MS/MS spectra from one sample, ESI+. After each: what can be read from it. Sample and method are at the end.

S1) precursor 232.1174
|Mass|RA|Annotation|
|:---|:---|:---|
|72.0807|999||
|179.0699|597|C10H11O3+ loss of 2 H2O + NH3|
|151.0750|329|C9H11O2+ loss of CH7NO3|
|137.0595|120|C8H9O2+ loss of C2H9NO3|
|95.0490|103|C6H7O+|
|99.0439|88|C5H7O2+|
|141.0544|87|C7H9O3+ loss of C3H9NO2|
|101.0232|78|C4H5O3+|
|197.0806|76|C10H13O4+ loss of H2O + NH3|
|57.0337|67|C3H5O+|
|73.0840|66||
|97.0646|63|C6H9O+|
|117.0544|62|C5H9O3+|
|81.0334|61|C5H5O+|
|121.0282|59|C7H5O2+|
|109.0646|58|C7H9O+|
|55.0545|53|C4H7+|
|132.1017|51||
What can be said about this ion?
Composition C10H18NO5+; not identified further. Estimated probability 1.00. It comes off at 68 s.

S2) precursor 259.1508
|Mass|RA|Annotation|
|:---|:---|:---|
|165.0880|999|C6H9N6+ loss of C3H10O3|
|195.0986|694|C7H11N6O+ loss of C2H8O2|
|227.1246|220|C8H15N6O2+ loss of CH4O|
|151.0724|203||
|231.0647|166||
|203.0700|58||
|60.0445|56|C2H6NO+|
|166.0923|38||
|196.1019|31||
|163.0730|31||
|85.0647|29||
|241.0475|28||
|213.0904|25||
|175.0750|23||
|115.0751|21||
|241.0853|19||
|69.0335|18||
|232.0679|14||
Identity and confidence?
Likely formula C9H18N6O3 ([M+H]+, ion C9H19N6O3+). Likely class: Triazines. Estimated probability 0.96. It comes off at 72 s.
Structure candidates for C9H18N6O3 [M+H]+, most likely first: COCNc1nc(NCOC)nc(NCOC)n1, p=45%; COCNc1nc(N)nc(N(COC)COC)n1, p=24%; something else, p=31%

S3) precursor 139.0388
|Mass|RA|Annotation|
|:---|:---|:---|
|121.0282|999|C7H5O2+ loss of H2O|
|120.0442|124||
|116.9659|123||
|93.0333|87|C6H5O+ loss of CH2O2|
|65.0386|82|C5H5+ loss of C2H2O3|
|139.0389|80|precursor|
|97.0283|80|C5H5O2+ loss of C2H2O|
|83.0490|76|C5H7O+ loss of C2O2|
|93.0697|69||
|97.0646|68||
|111.0802|59||
|95.0490|57|C6H7O+ loss of CO2|
|122.0315|55||
|111.0439|48|C6H7O2+ loss of CO|
|79.0541|33||
|67.0542|33||
|55.0545|33||
|121.0645|25||
Annotation?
Composition C7H7O3+; not identified further. Estimated probability 1.00. It comes off at 61 s.

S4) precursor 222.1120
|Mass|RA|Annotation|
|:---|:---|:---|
|180.1015|999|C10H14NO2+ loss of C2H2O|
|222.1120|815|precursor|
|97.0884|701||
|135.0802|462|C9H11O+ loss of C3H5NO2|
|162.0910|421|C10H12NO+ loss of C2H4O2|
|163.0750|320|C10H11O2+ loss of C2H5NO|
|145.0645|201|C10H9O+ loss of C2H7NO2|
|117.0696|194|C9H9+|
|139.0989|164||
|134.0962|135|C9H12N+ loss of C3H4O3|
|86.0598|129|C4H8NO+|
|84.0806|126|C5H10N+|
|120.0806|107|C8H10N+|
|119.0853|99|C9H11+|
|96.0806|97|C6H10N+|
|107.0853|92|C8H11+|
|91.0541|91|C7H7+|
|205.0852|81|C12H13O3+ loss of NH3|
Annotation?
Composition C12H16NO3+; not identified further. Estimated probability 1.00. It comes off at 85 s.

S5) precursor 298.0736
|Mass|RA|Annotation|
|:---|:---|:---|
|252.0683|999|C12H14NO3S+ loss of CH2O2|
|206.0630|411|C11H12NOS+ loss of C2H4O4|
|298.0736|363|precursor|
|173.0832|87||
|253.0713|85||
|130.0649|70|C9H8N+|
|210.0578|66|C10H12NO2S+ loss of C3H4O3|
|234.0578|60|C12H12NO2S+ loss of CH2O2 + H2O|
|164.0524|54|C9H10NS+|
|238.0526|31||
|207.0666|30||
|280.0628|28||
|192.0473|26||
|195.0344|26||
|81.0697|25||
|176.0704|23||
|95.0853|22||
|194.0262|22||
What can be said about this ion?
Likely formula C13H15NO5S ([M+H]+, ion C13H16NO5S+). Estimated probability 0.91. It comes off at 68 s.

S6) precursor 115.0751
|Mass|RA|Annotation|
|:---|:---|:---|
|69.0698|999|C5H9+ loss of CH2O2|
|71.0491|358|C4H7O+ loss of C2H4O|
|79.0541|238|C6H7+ loss of 2 H2O|
|97.0647|173|C6H9O+ loss of H2O|
|57.0701|157|C4H9+ loss of C2H2O2|
|73.0283|139|C3H5O2+ loss of C3H6|
|57.0337|119|C3H5O+ loss of C3H6O|
|73.0647|112|C4H9O+ loss of C2H2O|
|67.0543|95|C5H7+ loss of CH4O2|
|115.0752|88|precursor|
|70.0651|66||
|55.0181|54|C3H3O+ loss of C3H8O|
|55.0545|43|C4H7+ loss of C2H4O2|
|70.0731|42||
|98.0961|39||
|53.0025|35||
|96.0806|34||
|72.0806|34||
What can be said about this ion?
Composition C6H11O2+; not identified further. Estimated probability 1.00. It comes off at 69 s.

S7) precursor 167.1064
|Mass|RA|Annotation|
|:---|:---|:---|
|107.0853|999|C8H11+ loss of C2H4O2|
|84.9595|698||
|149.0957|287|C10H13O+ loss of H2O|
|167.1056|274|precursor|
|79.0541|247|C6H7+ loss of C4H8O2|
|139.0861|233||
|125.0595|223|C7H9O2+ loss of C3H6|
|93.0697|204|C7H9+ loss of C3H6O2|
|102.9701|201||
|121.1009|187|C9H13+ loss of CH2O2|
|123.0914|156||
|149.0704|140||
|121.0644|124|C8H9O+ loss of C2H6O|
|120.9806|120||
|121.0756|112||
|149.0591|92||
|105.0697|84|C8H9+ loss of C2H6O2|
|108.0886|69||
Best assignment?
Composition C10H15O2+; not identified further. Estimated probability 1.00. It comes off at 62 s.

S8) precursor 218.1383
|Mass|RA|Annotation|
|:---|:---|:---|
|85.0646|999|C5H9O+|
|183.1013|540|C10H15O3+ loss of H2O + NH3|
|144.0805|458||
|111.0802|319|C7H11O+|
|145.0840|260||
|176.9715|239||
|165.0907|236|C10H13O2+ loss of 2 H2O + NH3|
|160.0755|233||
|137.0959|209|C9H13O+ loss of CH7NO3|
|67.0542|201|C5H7+|
|139.0751|194|C8H11O2+ loss of C2H9NO2|
|86.0679|181||
|93.0698|161|C7H9+|
|159.0914|147||
|194.9819|133||
|81.0698|112|C6H9+|
|155.1063|110|C9H15O2+ loss of CH5NO2|
|201.1114|100|C10H17O4+ loss of NH3|
What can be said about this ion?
Likely formula C10H16O4 ([M+NH4]+, ion C10H20NO4+). Estimated probability 0.95. It comes off at 84 s.

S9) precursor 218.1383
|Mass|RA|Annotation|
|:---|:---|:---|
|183.1013|999|C10H15O3+ loss of H2O + NH3|
|165.0908|801|C10H13O2+ loss of 2 H2O + NH3|
|132.0476|793||
|95.0854|690|C7H11+|
|123.0802|613|C8H11O+ loss of C2H9NO3|
|176.9715|576||
|137.0595|559|C8H9O2+ loss of C2H11NO2|
|181.0856|461||
|104.0527|451||
|137.0959|417|C9H13O+ loss of CH7NO3|
|156.0649|401|C7H10NO3+ loss of C3H10O|
|160.0755|375||
|190.0528|351||
|107.0489|334|C7H7O+|
|87.0262|319||
|194.9821|304||
|200.0375|277||
|159.0913|267||
Best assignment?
Composition C10H20NO4+; not identified further. Estimated probability 0.97. It comes off at 60 s.

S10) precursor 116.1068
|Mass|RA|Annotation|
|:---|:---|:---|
|116.1068|999|precursor|
|57.0701|270|C4H9+ loss of C2H5NO|
|69.0699|194|C5H9+ loss of CH5NO|
|70.0651|99|C4H8N+ loss of C2H6O|
|71.0491|99|C4H7O+ loss of C2H7N|
|98.0963|66|C6H12N+ loss of H2O|
|57.0337|54|C3H5O+ loss of C3H9N|
|70.0731|42||
|97.0646|34||
|73.0647|31|C4H9O+ loss of C2H5N|
|79.0542|27||
|56.0497|24|C3H6N+ loss of C3H8O|
|84.0443|19||
|87.0677|18||
|73.0283|16||
|99.0437|16||
|67.0542|16|C5H7+ loss of CH7NO|
|55.0545|14|C4H7+ loss of C2H7NO|
What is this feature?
Composition C6H14NO+; not identified further. Estimated probability 1.00. It comes off at 62 s.

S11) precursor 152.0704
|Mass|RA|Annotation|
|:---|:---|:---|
|110.0598|999|C6H8NO+ loss of C2H2O|
|121.0281|255|C7H5O2+ loss of CH5N|
|135.0912|112||
|125.0231|93||
|152.0697|87|precursor|
|107.0489|86|C7H7O+ loss of CH3NO|
|135.0438|78|C8H7O2+ loss of NH3|
|79.0541|56|C6H7+ loss of C2H3NO2|
|111.0631|39||
|125.0594|38||
|111.0438|33||
|97.0646|26||
|81.0697|26||
|123.0438|24||
|95.0489|22||
|107.0853|22||
|93.0333|19||
|83.0489|18||
Best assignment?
Composition C8H10NO2+; not identified further. Estimated probability 1.00. It comes off at 80 s.

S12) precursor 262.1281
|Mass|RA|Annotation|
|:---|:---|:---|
|153.0543|999|C8H9O3+|
|121.0282|556|C7H5O2+|
|139.0387|213|C7H7O3+|
|95.0490|208|C6H7O+|
|97.0283|203|C5H5O2+|
|135.0438|181|C8H7O2+|
|177.0543|171|C10H9O3+ loss of CH11NO3|
|99.0439|121|C5H7O2+|
|107.0490|95|C7H7O+|
|136.0522|86||
|79.0541|80|C6H7+|
|125.0594|71|C7H9O2+|
|109.0282|69|C6H5O2+|
|97.0646|66|C6H9O+|
|149.0595|63|C9H9O2+|
|205.0856|60||
|119.0489|60|C8H7O+|
|177.0904|58||
What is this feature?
Likely formula C11H16O6 ([M+NH4]+, ion C11H20NO6+). Estimated probability 0.96. It comes off at 65 s.

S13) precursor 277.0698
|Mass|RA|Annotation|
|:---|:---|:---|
|231.0648|999|C13H11O4+ loss of CH2O2|
|259.0597|958|C14H11O5+ loss of H2O|
|203.0700|403|C12H11O3+ loss of C2H2O3|
|233.0805|295|C13H13O4+ loss of CO2|
|277.0698|195|precursor|
|205.0857|158|C12H13O3+ loss of C2O3|
|163.1478|101||
|177.0904|92|C11H13O2+ loss of C3O4|
|260.0639|86||
|93.0699|80|C7H9+|
|175.0750|75|C11H11O2+|
|232.0685|72||
|107.0854|72||
|217.0853|70||
|81.0697|64|C6H9+|
|79.0542|61|C6H7+|
|95.0489|59|C6H7O+|
|121.1012|52||
Annotation?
Likely formula C14H12O6 ([M+H]+, ion C14H13O6+). Estimated probability 0.94. It comes off at 76 s.

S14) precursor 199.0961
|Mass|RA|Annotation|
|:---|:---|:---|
|153.0907|999|C9H13O2+ loss of CH2O2|
|125.0231|584|C6H5O3+ loss of C4H10O|
|181.0856|574|C10H13O3+ loss of H2O|
|142.0496|450||
|139.0387|396|C7H7O3+ loss of C3H8O|
|115.0751|391|C6H11O2+ loss of C4H4O2|
|125.0595|332|C7H9O2+ loss of C3H6O2|
|139.0751|303|C8H11O2+ loss of C2H4O2|
|180.1015|283||
|97.0646|180|C6H9O+|
|154.0941|180||
|69.0698|174|C5H9+|
|97.0283|168|C5H5O2+|
|111.0802|168|C7H11O+ loss of C3H4O3|
|163.0749|146|C10H11O2+ loss of 2 H2O|
|135.0802|139|C9H11O+ loss of CH2O2 + H2O|
|115.0387|137|C5H7O3+ loss of C5H8O|
|199.0963|124|precursor|
What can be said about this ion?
Likely formula C10H14O4 ([M+H]+, ion C10H15O4+). Estimated probability 0.96. It comes off at 71 s.

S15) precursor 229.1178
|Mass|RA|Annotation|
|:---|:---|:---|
|211.1073|999|C10H15N2O3+ loss of H2O|
|141.1019|749|C7H13N2O+ loss of C3H4O3|
|116.0704|325|C5H10NO2+|
|169.0968|269|C8H13N2O2+ loss of C2H4O2|
|86.0962|232|C5H12N+|
|139.0724|205||
|113.0343|144|C4H5N2O2+|
|177.0543|90||
|85.0394|88|C3H5N2O+|
|113.1071|87|C6H13N2+|
|229.1180|70|precursor|
|84.0806|48|C5H10N+|
|212.1107|46||
|125.0706|42|C6H9N2O+|
|105.0697|40|C8H9+|
|121.0282|39||
|139.0389|39||
|109.1010|39||
Which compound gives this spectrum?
Likely formula C10H16N2O4 ([M+H]+, ion C10H17N2O4+). Likely class: Carboxylic acids and derivatives. Estimated probability 0.99. It comes off at 58 s.
Structure candidates for C10H16N2O4 [M+H]+, most likely first: CC(C)CC1NC(=O)C(CC(=O)O)NC1=O, p=23%; something else, p=77%

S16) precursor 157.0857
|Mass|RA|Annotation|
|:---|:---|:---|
|139.0751|999|C8H11O2+ loss of H2O|
|111.0802|736|C7H11O+ loss of CH2O2|
|101.0231|466||
|97.0646|227|C6H9O+ loss of C2H4O2|
|95.0489|215|C6H7O+ loss of C2H6O2|
|93.0697|197|C7H9+ loss of CH2O2 + H2O|
|157.0856|190|precursor|
|83.0853|150|C6H11+ loss of C2H2O3|
|121.0645|149|C8H9O+ loss of 2 H2O|
|79.0541|134|C6H7+ loss of C2H6O3|
|55.0180|92||
|73.0283|71||
|55.0544|66||
|111.0439|65|C6H7O2+ loss of C2H6O|
|140.0786|59||
|69.0698|55||
|83.0489|53||
|58.0653|41||
Identity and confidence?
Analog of Terrein (CC=CC1=CC(=O)C(O)C1O); mass difference +2.0157, +H2. Likely C8H12O3, observed as [M+H]+. The link is tentative. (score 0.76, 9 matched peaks). It comes off at 59 s.

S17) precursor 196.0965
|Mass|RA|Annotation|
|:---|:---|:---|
|136.0391|999|C7H6NO2+ loss of C3H8O|
|137.0594|553|C8H9O2+ loss of C2H5NO|
|196.0965|292|precursor|
|154.0495|257|C7H8NO3+ loss of C3H6|
|179.0698|254|C10H11O3+ loss of NH3|
|151.0750|211|C9H11O2+ loss of CH3NO|
|109.0646|210|C7H9O+ loss of C3H5NO2|
|81.0697|171|C6H9+|
|178.0491|141||
|95.0489|108|C6H7O+|
|133.0646|85|C9H9O+ loss of CH5NO2|
|178.0857|76|C10H12NO2+ loss of H2O|
|105.0697|50|C8H9+ loss of C2H5NO3|
|123.0438|50|C7H7O2+ loss of C3H7NO|
|177.0542|44||
|123.0802|39||
|121.0282|35||
|161.0594|32||
Which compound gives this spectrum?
Composition C10H14NO3+; not identified further. Estimated probability 0.99. It comes off at 70 s.

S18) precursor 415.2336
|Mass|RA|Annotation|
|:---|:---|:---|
|58.0653|999|C3H8N+|
|312.1702|513|C18H22N3O2+|
|171.1486|265|C9H19N2O+|
|256.1806|223|C16H22N3+|
|415.2321|145|precursor|
|217.0970|133|C12H13N2O2+|
|379.0490|121||
|119.0854|115||
|132.0806|114|C9H10N+|
|330.1814|112|C18H24N3O3+ loss of C4H7NO|
|199.1442|109|C10H19N2O2+|
|189.1024|104|C11H13N2O+|
|358.2123|103|C20H28N3O3+ loss of C2H3NO|
|302.1475|53||
|238.1541|52|C12H20N3O2+|
|86.0961|50|C5H12N+|
|284.1750|46|C17H22N3O+|
|397.0593|44||
Which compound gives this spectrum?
C22H30N4O4, [M+H]+: Tentoxin or an isomer (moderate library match). CC(C)CC1NC(=O)C(C)N(C)C(=O)CNC(=O)C(=Cc2ccccc2)N(C)C1=O. Class: Organic acids and derivatives / Carboxylic acids and derivatives. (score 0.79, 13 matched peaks). It comes off at 68 s.

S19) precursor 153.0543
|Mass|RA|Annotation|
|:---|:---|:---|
|121.0281|999|C7H5O2+ loss of CH4O|
|136.0390|309||
|153.0543|174|precursor|
|125.0595|88|C7H9O2+ loss of CO|
|107.0489|83|C7H7O+ loss of CH2O2|
|97.0646|75|C6H9O+ loss of C2O2|
|93.0333|63|C6H5O+ loss of C2H4O2|
|85.0282|56|C4H5O2+ loss of C4H4O|
|135.0438|52|C8H7O2+ loss of H2O|
|79.0541|52|C6H7+ loss of C2H2O3|
|65.0386|49|C5H5+ loss of C3H4O3|
|122.0314|46||
|111.0438|44|C6H7O2+ loss of C2H2O|
|110.0598|42||
|135.0914|33||
|67.0542|19||
|83.0489|17||
|107.0853|17||
Which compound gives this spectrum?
Composition C8H9O3+; not identified further. Possibly formed in the source. Estimated probability 1.00. It comes off at 69 s.

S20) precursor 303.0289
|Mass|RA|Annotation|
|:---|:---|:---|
|273.0186|999|C11H11Cl2N2O2+ loss of CH2O|
|285.0186|525|C12H11Cl2N2O2+ loss of H2O|
|158.0597|260|C10H8NO+|
|163.0862|230|C9H11N2O+|
|146.0597|225|C9H8NO+|
|219.0314|219|C11H8ClN2O+ loss of CH5ClO2|
|118.0649|214|C8H8N+|
|113.0594|198|C6H9O2+|
|255.0080|185|C11H9Cl2N2O+ loss of CH4O2|
|130.0649|177|C9H8N+|
|206.0363|171|C11H9ClNO+ loss of CH4ClNO2|
|175.0863|160|C10H11N2O+|
|176.0702|159|C10H10NO2+|
|162.0783|115|C9H10N2O+•|
|173.0706|86|C10H9N2O+|
|274.0221|74||
|143.0727|70||
|185.0706|64|C11H9N2O+|
Annotation?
Likely formula C12H12Cl2N2O3 ([M+H]+, ion C12H13Cl2N2O3+). Estimated probability 0.92. It comes off at 67 s.

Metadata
Species: Alternaria
Acquired on: Q Exactive
Study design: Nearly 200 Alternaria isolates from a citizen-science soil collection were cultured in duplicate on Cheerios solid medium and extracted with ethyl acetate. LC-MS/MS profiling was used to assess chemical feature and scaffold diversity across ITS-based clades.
Material: fungal culture extract
Time: 3 weeks
Method: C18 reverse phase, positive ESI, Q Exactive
Extract: ethyl acetate
Study: Chemical and Genetic Fungal Diversity
Repository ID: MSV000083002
